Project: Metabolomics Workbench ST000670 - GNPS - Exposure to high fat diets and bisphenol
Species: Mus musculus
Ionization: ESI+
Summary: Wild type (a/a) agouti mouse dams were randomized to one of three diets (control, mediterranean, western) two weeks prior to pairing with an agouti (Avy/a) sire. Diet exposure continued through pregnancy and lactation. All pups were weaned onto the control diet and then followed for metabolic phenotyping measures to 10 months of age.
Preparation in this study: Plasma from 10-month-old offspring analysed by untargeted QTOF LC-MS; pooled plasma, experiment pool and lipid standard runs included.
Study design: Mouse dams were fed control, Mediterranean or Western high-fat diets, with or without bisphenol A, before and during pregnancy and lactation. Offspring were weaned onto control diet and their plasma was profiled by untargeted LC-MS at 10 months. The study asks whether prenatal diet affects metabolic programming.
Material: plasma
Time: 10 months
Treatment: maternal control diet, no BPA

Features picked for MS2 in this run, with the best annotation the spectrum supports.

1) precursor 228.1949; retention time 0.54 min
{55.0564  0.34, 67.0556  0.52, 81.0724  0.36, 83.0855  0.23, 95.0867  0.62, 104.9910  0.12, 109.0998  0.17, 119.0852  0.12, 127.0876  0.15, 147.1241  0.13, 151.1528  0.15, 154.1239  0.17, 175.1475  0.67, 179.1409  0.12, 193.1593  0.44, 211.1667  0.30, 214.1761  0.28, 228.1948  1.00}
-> Ion C13H26NO2+, likely [M+H]+ of C13H25NO2; structure open. Estimated probability 0.93.
Possible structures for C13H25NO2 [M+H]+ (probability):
  13-aminotridec-8-enoic acid, NCCCCC=CCCCCCCC(=O)O: 0.48
  1-(heptan-2-ylamino)cyclopentane-1-carboxylic acid, CCCCCC(C)NC1(C(=O)O)CCCC1: 0.03
  not listed: 0.49
Annotated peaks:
  67.0556 C5H7+ loss of C8H19NO2
  83.0855 C6H11+ loss of C7H15NO2
  95.0867 C7H11+ loss of C6H15NO2
  119.0852 C9H11+ loss of C4H15NO2
  154.1239 C9H16NO+ loss of C4H10O
  175.1475 C13H19+ loss of 2 H2O + NH3
  193.1593 C13H21O+ loss of H2O + NH3
  228.1948 C13H26NO2+ (precursor)

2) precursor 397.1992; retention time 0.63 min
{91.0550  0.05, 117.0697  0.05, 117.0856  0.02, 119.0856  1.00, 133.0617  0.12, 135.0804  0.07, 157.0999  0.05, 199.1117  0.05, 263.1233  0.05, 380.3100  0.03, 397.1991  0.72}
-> The ion is C24H29O5+. Estimated probability 0.96.
Possible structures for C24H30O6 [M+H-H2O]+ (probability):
  Dimethyldibenzylidene sorbitol, Cc1ccc(C2OC3COC(c4ccc(C)c(C)c4)OC3C(C(O)CO)O2)cc1C: 0.21
  Cc1ccc(C)c(C2OC3COC(c4cc(C)ccc4C)OC3C(C(O)CO)O2)c1: 0.07
  not listed: 0.72
Annotated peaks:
  91.0550 C7H7+
  117.0697 C9H9+
  119.0856 C9H11+
  135.0804 C9H11O+
  199.1117 C14H15O+ loss of C10H14O4
  397.1991 C24H29O5+ (precursor)

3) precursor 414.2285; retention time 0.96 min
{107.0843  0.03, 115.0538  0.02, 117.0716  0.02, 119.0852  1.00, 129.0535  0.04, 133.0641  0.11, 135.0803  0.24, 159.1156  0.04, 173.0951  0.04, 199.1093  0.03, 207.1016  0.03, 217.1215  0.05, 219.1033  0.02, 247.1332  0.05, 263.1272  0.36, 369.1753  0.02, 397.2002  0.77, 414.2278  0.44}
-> The ion is C24H32NO5+. Estimated probability 0.99.
Annotated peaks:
  119.0852 C9H11+
  129.0535 C6H9O3+
  133.0641 C9H9O+
  135.0803 C9H11O+
  173.0951 C12H13O+
  217.1215 C14H17O2+ loss of C10H15NO3
  247.1332 C15H19O3+ loss of C9H13NO2
  263.1272 C15H19O4+ loss of C9H13NO
  397.2002 C24H29O5+ loss of NH3
  414.2278 C24H32NO5+ (precursor)

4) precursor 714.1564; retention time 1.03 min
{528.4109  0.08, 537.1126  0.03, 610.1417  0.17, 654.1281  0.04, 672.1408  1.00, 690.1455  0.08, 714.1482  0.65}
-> Unknown.

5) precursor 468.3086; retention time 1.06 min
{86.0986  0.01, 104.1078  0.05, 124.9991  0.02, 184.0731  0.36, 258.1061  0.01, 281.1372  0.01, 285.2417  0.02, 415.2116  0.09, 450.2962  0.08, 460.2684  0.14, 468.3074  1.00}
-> Lipid: LPC 14:0 (C22H46NO7P, [M+H]+).
Annotated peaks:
  104.1078 C5H14NO+
  124.9991 C2H6O4P+
  184.0731 C5H15NO4P+
  285.2417 C17H33O3+ loss of C5H14NO4P
  450.2962 C22H45NO6P+ loss of H2O
  468.3074 C22H47NO7P+ (precursor)

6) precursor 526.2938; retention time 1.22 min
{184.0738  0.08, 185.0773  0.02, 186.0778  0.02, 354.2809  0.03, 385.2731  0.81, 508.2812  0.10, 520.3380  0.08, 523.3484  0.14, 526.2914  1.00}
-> The ion is C27H45NO7P+. Likely class: Glycerophospholipids. Estimated probability 1.00.
Annotated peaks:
  184.0738 C5H15NO4P+
  385.2731 C25H37O3+ loss of C2H8NO4P
  508.2812 C27H43NO6P+ loss of H2O
  526.2914 C27H45NO7P+ (precursor)

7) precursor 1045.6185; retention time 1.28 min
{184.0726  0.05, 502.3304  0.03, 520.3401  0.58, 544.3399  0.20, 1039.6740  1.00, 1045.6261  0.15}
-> Unassigned.

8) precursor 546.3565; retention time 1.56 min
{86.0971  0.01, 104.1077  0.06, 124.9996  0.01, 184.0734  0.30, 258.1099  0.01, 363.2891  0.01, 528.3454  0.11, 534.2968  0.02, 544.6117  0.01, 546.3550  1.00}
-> lysophosphatidylcholine; LPC 20:3; C28H52NO7P; [M+H]+.
Annotated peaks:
  104.1077 C5H14NO+
  124.9996 C2H6O4P+
  184.0734 C5H15NO4P+
  528.3454 C28H51NO6P+ loss of H2O
  546.3550 C28H53NO7P+ (precursor)

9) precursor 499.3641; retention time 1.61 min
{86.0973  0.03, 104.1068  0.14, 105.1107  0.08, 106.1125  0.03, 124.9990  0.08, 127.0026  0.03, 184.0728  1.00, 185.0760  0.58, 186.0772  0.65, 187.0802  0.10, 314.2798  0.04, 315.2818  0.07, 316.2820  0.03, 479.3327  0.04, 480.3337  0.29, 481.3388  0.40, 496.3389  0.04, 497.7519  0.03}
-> No confident match or formula.

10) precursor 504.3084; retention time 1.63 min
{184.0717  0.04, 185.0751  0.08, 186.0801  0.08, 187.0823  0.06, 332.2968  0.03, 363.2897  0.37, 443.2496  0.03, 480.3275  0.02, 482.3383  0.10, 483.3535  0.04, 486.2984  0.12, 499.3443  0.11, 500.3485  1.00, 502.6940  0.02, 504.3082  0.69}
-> Fragments are those of a lysophosphatidylethanolamine. Mass fits LPE 20:3, C25H46NO7P, as [M+H]+.
Annotated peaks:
  363.2897 C23H39O3+ loss of C2H8NO4P
  486.2984 C25H45NO6P+ loss of H2O
  504.3082 C25H47NO7P+ (precursor)

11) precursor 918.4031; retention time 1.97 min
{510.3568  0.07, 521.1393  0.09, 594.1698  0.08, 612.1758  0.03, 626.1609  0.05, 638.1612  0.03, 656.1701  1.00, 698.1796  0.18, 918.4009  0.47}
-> No annotation.

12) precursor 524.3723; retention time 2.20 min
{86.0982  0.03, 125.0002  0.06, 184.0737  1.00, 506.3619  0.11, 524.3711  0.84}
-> The ion is C26H55NO7P+. Likely class: Glycerophospholipids. Estimated probability 1.00.
Annotated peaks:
  125.0002 C2H6O4P+
  184.0737 C5H15NO4P+
  506.3619 C26H53NO6P+ loss of H2O
  524.3711 C26H55NO7P+ (precursor)

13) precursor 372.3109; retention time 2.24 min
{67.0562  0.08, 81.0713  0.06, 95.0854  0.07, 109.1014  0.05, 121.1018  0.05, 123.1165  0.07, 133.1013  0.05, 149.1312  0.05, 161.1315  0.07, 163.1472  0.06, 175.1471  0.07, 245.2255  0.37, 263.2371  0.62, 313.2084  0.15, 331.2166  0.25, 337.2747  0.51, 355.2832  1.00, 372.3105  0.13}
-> The ion is C21H42NO4+. Estimated probability 1.00.
Annotated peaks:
  95.0854 C7H11+
  109.1014 C8H13+
  121.1018 C9H13+
  123.1165 C9H15+
  133.1013 C10H13+
  149.1312 C11H17+
  161.1315 C12H17+
  163.1472 C12H19+
  175.1471 C13H19+ loss of C8H23NO4
  245.2255 C18H29+ loss of C3H13NO4
  263.2371 C18H31O+ loss of C3H11NO3
  337.2747 C21H37O3+ loss of H2O + NH3
  355.2832 C21H39O4+ loss of NH3
  372.3105 C21H42NO4+ (precursor)

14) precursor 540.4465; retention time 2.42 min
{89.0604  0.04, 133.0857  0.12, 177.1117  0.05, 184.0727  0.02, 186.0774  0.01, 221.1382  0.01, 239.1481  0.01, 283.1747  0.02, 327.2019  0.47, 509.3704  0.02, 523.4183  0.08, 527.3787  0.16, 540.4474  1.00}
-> Ion C28H62NO8+, likely [M+NH4]+ of C28H58O8; structure open. Estimated probability 0.92.
Possible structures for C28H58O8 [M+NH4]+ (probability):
  CCCCCCCCCCCCCCOCCOCCOCCOCCOCCOCCOCCO: 0.21
  CCCCCCCCCCCCC(C)OCCOCCOCCOCCOCCOCCOCCO (in silico): 0.05
  not listed: 0.74
Annotated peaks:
  327.2019 C14H31O8+
  523.4183 C28H59O8+ loss of NH3
  540.4474 C28H62NO8+ (precursor)

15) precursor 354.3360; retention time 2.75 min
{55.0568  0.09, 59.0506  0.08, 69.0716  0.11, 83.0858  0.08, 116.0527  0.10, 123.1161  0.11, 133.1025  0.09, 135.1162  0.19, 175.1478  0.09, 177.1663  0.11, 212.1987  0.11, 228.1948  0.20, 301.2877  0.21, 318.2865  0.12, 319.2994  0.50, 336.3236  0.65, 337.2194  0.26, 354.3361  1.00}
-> The ion is C22H44NO2+. Estimated probability 1.00.
Annotated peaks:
  83.0858 C6H11+
  123.1161 C9H15+
  133.1025 C10H13+
  135.1162 C10H15+
  175.1478 C13H19+ loss of C9H25NO2
  228.1948 C13H26NO2+ loss of C9H18
  301.2877 C22H37+ loss of 2 H2O + NH3
  319.2994 C22H39O+ loss of H2O + NH3
  336.3236 C22H42NO+ loss of H2O
  354.3361 C22H44NO2+ (precursor)

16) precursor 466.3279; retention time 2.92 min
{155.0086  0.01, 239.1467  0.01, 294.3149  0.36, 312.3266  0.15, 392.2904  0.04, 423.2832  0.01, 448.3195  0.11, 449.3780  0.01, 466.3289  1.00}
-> Ion C23H49NO6P+, likely [M+H]+ of C23H48NO6P; structure open. Estimated probability 0.98.
Annotated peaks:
  294.3149 C20H40N+ loss of C3H9O6P
  312.3266 C20H42NO+ loss of C3H7O5P
  392.2904 C20H43NO4P+ loss of C3H6O2
  448.3195 C23H47NO5P+ loss of H2O
  466.3289 C23H49NO6P+ (precursor)

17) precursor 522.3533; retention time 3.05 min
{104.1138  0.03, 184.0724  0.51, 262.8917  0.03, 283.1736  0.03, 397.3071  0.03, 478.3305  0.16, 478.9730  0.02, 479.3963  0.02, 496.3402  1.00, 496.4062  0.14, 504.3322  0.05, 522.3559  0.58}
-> The ion is C26H53NO7P+. Likely class: Glycerophospholipids. Estimated probability 1.00.
Annotated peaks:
  184.0724 C5H15NO4P+
  478.3305 C24H49NO6P+ loss of C2H4O
  496.3402 C24H51NO7P+ loss of C2H2
  522.3559 C26H53NO7P+ (precursor)

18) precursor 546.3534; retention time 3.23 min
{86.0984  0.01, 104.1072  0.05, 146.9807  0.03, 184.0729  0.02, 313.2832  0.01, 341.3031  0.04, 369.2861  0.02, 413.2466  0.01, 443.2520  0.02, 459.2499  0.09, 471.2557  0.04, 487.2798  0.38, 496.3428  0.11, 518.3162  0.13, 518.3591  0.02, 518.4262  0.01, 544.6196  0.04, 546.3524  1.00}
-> Ion C26H54NNaO7P+, likely [M+Na]+ of C26H54NO7P; structure open. Estimated probability 0.98.
Annotated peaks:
  104.1072 C5H14NO+
  146.9807 C2H5NaO4P+
  341.3031 C21H41O3+
  443.2520 C21H41NaO6P+ loss of C5H13NO
  459.2499 C21H41NaO7P+ loss of C5H13N
  487.2798 C23H45NaO7P+ loss of C3H9N
  496.3428 C24H51NO7P+ loss of C2H3Na
  518.3591 C25H54NNaO6P+ loss of CO
  546.3524 C26H54NNaO7P+ (precursor)

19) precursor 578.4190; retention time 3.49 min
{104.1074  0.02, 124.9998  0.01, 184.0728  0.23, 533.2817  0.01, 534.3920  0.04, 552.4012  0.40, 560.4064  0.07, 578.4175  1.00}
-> Lipid: LPC 22:1 (C30H60NO7P, [M+H]+).
Annotated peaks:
  104.1074 C5H14NO+
  184.0728 C5H15NO4P+
  534.3920 C28H57NO6P+ loss of C2H4O
  552.4012 C28H59NO7P+ loss of C2H2
  560.4064 C30H59NO6P+ loss of H2O
  578.4175 C30H61NO7P+ (precursor)

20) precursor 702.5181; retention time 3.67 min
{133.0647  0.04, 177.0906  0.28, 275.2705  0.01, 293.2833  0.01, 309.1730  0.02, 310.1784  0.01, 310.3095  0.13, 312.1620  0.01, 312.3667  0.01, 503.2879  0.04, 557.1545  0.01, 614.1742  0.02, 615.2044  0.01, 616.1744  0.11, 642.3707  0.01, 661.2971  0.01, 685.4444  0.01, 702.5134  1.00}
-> Soblidotin, CCC(C)C(C(CC(=O)N1CCCC1C(OC)C(C)C(=O)NCCc1ccccc1)OC)N(C)C(=O)C(NC(=O)C(C(C)C)N(C)C)C(C)C or a close isomer (C39H67N5O6, [M+H]+). Estimated probability 0.95.
Possible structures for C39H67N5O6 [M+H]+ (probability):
  Soblidotin, CCC(C)C(C(CC(=O)N1CCCC1C(OC)C(C)C(=O)NCCc1ccccc1)OC)N(C)C(=O)C(NC(=O)C(C(C)C)N(C)C)C(C)C: 0.22
  not listed: 0.78
Annotated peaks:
  133.0647 C9H9O+
  177.0906 C11H13O2+
  275.2705 C15H35N2O2+
  293.2833 C20H37O+
  310.3095 C20H40NO+
  503.2879 C26H39N4O6+ loss of C13H29N
  702.5134 C39H68N5O6+ (precursor)

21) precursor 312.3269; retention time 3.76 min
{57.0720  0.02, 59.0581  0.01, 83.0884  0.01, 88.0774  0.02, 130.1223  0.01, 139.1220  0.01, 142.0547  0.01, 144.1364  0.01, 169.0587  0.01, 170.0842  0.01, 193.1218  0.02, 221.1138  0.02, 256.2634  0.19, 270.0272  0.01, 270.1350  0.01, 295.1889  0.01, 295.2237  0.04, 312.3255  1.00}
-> Ion C20H42NO+, likely [M+H]+ of C20H41NO; structure open. Estimated probability 0.91.
Annotated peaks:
  130.1223 C7H16NO+ loss of C13H26
  256.2634 C16H34NO+ loss of C4H8
  312.3255 C20H42NO+ (precursor)

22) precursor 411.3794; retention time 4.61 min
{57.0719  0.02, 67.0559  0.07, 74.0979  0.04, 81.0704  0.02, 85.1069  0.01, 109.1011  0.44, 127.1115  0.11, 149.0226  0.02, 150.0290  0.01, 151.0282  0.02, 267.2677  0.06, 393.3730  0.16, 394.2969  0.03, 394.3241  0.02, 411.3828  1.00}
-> The ion is C26H51O3+. Likely class: Fatty Acyls. Estimated probability 1.00.
Annotated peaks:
  81.0704 C6H9+
  109.1011 C8H13+
  127.1115 C8H15O+
  267.2677 C18H35O+ loss of C8H16O2
  393.3730 C26H49O2+ loss of H2O
  411.3828 C26H51O3+ (precursor)

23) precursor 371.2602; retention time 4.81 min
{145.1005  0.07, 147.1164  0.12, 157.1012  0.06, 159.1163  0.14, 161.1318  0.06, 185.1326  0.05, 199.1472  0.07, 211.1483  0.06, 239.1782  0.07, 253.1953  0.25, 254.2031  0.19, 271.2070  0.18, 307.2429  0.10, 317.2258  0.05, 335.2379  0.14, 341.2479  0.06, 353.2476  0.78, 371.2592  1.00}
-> The ion is C24H35O3+. Estimated probability 1.00.
Annotated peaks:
  145.1005 C11H13+
  147.1164 C11H15+
  157.1012 C12H13+
  159.1163 C12H15+
  161.1318 C12H17+
  185.1326 C14H17+ loss of C10H18O3
  199.1472 C15H19+ loss of C9H16O3
  211.1483 C16H19+ loss of C8H16O3
  239.1782 C18H23+ loss of C6H12O3
  253.1953 C19H25+ loss of C5H10O3
  271.2070 C19H27O+ loss of C5H8O2
  307.2429 C23H31+ loss of CH2O2 + H2O
  317.2258 C24H29+ loss of 3 H2O
  335.2379 C24H31O+ loss of 2 H2O
  341.2479 C23H33O2+ loss of CH2O
  353.2476 C24H33O2+ loss of H2O
  371.2592 C24H35O3+ (precursor)

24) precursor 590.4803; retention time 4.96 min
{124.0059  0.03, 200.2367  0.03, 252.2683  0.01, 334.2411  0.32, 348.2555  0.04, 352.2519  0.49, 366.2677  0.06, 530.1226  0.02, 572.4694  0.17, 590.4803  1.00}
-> Ion C33H68NO5S+, likely [M+H]+ of C33H67NO5S; structure open. Estimated probability 0.97.
Possible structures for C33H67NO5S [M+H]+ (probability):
  2-(hexadecanoylamino)-3-hydroxyheptadecane-1-sulfonic acid, CCCCCCCCCCCCCCCC(=O)NC(CS(=O)(=O)O)C(O)CCCCCCCCCCCCCC: 0.46
  CC(C)CCCCCCCCCCCCC(=O)NC(CS(=O)(=O)O)C(O)CCCCCCCCCCCC(C)C (in silico): 0.04
  not listed: 0.50
Annotated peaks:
  124.0059 C2H6NO3S+
  200.2367 C13H30N+
  334.2411 C17H36NO3S+
  348.2555 C18H38NO3S+
  352.2519 C17H38NO4S+
  366.2677 C18H40NO4S+
  572.4694 C33H66NO4S+ loss of H2O
  590.4803 C33H68NO5S+ (precursor)

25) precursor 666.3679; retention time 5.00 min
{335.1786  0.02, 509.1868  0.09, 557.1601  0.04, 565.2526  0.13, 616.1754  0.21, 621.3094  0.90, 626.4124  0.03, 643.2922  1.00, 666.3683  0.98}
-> No annotation.

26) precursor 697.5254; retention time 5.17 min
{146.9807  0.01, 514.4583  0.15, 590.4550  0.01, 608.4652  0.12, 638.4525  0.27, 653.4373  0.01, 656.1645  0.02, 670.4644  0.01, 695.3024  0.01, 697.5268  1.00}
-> Ion C37H75N2NaO6P+, likely [M+Na]+ of C37H75N2O6P; structure open. Estimated probability 0.98.
Annotated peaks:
  638.4525 C34H66NNaO6P+ loss of C3H9N
  697.5268 C37H75N2NaO6P+ (precursor)

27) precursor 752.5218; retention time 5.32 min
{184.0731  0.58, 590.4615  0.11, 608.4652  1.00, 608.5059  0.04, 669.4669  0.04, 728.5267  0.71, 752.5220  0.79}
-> Lipid: PC 34:5 (C42H74NO8P, [M+H]+).
Annotated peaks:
  184.0731 C5H15NO4P+
  669.4669 C41H66O5P+ loss of CH9NO3
  752.5220 C42H75NO8P+ (precursor)

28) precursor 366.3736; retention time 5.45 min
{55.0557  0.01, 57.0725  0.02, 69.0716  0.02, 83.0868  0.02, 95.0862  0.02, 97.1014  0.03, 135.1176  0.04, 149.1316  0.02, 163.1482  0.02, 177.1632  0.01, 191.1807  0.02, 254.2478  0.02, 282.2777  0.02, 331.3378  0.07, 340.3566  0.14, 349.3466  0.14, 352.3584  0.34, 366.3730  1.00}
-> The ion is C24H48NO+. Estimated probability 0.95.
Annotated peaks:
  83.0868 C6H11+
  95.0862 C7H11+
  97.1014 C7H13+
  135.1176 C10H15+
  149.1316 C11H17+
  163.1482 C12H19+
  177.1632 C13H21+ loss of C11H27NO
  191.1807 C14H23+ loss of C10H25NO
  254.2478 C16H32NO+ loss of C8H16
  282.2777 C18H36NO+ loss of C6H12
  331.3378 C24H43+ loss of H2O + NH3
  340.3566 C22H46NO+ loss of C2H2
  349.3466 C24H45O+ loss of NH3
  352.3584 C23H46NO+ loss of CH2
  366.3730 C24H48NO+ (precursor)

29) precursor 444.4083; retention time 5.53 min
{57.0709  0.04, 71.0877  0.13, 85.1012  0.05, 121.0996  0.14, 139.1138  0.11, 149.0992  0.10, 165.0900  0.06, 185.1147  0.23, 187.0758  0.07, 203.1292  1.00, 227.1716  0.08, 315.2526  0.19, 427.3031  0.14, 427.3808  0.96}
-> Ion C26H54NO4+, likely [M+NH4]+ of C26H50O4; structure open. Likely class: Fatty Acyls. Estimated probability 0.99.
Possible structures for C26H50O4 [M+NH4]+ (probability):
  Dioctyl sebacate, CCCCCCCCOC(=O)CCCCCCCCC(=O)OCCCCCCCC: 0.30
  bis(6-methylheptyl) decanedioate, CC(C)CCCCCOC(=O)CCCCCCCCC(=O)OCCCCCC(C)C: 0.08
  bis (2ethylhexyl) sebacate, CCCCC(CC)COC(=O)CCCCCCCCC(=O)OCC(CC)CCCC: 0.07
  bis(2-propylpentyl) decanedioate, CCCC(CCC)COC(=O)CCCCCCCCC(=O)OCC(CCC)CCC: 0.03
  not listed: 0.52
Annotated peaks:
  85.1012 C6H13+
  165.0900 C10H13O2+
  203.1292 C10H19O4+
  315.2526 C18H35O4+ loss of C8H19N
  427.3808 C26H51O4+ loss of NH3
